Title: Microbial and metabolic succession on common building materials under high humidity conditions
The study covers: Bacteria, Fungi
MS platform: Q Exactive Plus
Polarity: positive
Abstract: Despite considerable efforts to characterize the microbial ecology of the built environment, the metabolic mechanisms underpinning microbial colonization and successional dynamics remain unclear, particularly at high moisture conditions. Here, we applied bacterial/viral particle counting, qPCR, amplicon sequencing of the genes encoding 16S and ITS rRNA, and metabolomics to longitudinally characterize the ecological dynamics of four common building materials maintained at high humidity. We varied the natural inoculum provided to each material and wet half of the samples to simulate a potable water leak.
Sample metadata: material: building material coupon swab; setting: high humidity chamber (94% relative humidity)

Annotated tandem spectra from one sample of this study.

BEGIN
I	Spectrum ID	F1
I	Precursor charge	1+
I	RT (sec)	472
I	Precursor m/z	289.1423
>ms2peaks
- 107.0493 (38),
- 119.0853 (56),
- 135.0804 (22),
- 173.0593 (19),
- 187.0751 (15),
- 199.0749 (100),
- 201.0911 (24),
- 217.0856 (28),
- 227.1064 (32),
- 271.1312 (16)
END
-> Composition C17H21O4+; not identified further.
Fragment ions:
- m/z 107.0493 C7H7O+
- m/z 119.0853 C9H11+
- m/z 135.0804 C9H11O+
- m/z 173.0593 C11H9O2+
- m/z 187.0751 C12H11O2+
- m/z 199.0749 C13H11O2+ (loss of C4H10O2)
- m/z 201.0911 C13H13O2+ (loss of C4H8O2)
- m/z 217.0856 C13H13O3+ (loss of C4H8O)
- m/z 227.1064 C15H15O2+ (loss of C2H6O2)
- m/z 271.1312 C17H19O3+ (loss of H2O)

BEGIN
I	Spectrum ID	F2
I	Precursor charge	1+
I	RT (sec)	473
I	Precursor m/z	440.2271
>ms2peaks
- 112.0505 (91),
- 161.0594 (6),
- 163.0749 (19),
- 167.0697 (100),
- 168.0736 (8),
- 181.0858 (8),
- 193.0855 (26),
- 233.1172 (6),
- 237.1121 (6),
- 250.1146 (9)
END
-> C22H34NO8+; most likely C22H30O8 as [M+NH4]+. No structure assigned.
Ranked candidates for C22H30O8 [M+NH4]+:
- 5,5'-Dimethoxysecoisolariciresinol, COc1cc(CC(CO)C(CO)Cc2cc(OC)c(O)c(OC)c2)cc(OC)c1O 0.34
- COc1cc(CC(O)C(O)CC(O)CCc2cc(OC)c(O)c(OC)c2)ccc1O 0.05
- not listed 0.61
Fragment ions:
- m/z 161.0594 C10H9O2+
- m/z 163.0749 C10H11O2+
- m/z 167.0697 C9H11O3+
- m/z 181.0858 C10H13O3+
- m/z 193.0855 C11H13O3+
- m/z 233.1172 C14H17O3+
- m/z 237.1121 C13H17O4+

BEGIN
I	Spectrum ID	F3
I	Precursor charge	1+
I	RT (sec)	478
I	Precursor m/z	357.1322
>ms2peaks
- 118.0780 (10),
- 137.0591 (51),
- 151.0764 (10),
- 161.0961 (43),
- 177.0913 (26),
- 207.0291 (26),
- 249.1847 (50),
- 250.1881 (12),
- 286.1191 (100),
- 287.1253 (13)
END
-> Composition C20H21O6+; not identified further.
Fragment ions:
- m/z 137.0591 C8H9O2+
- m/z 161.0961 C11H13O+
- m/z 177.0913 C11H13O2+
- m/z 207.0291 C10H7O5+
- m/z 286.1191 C17H18O4+•
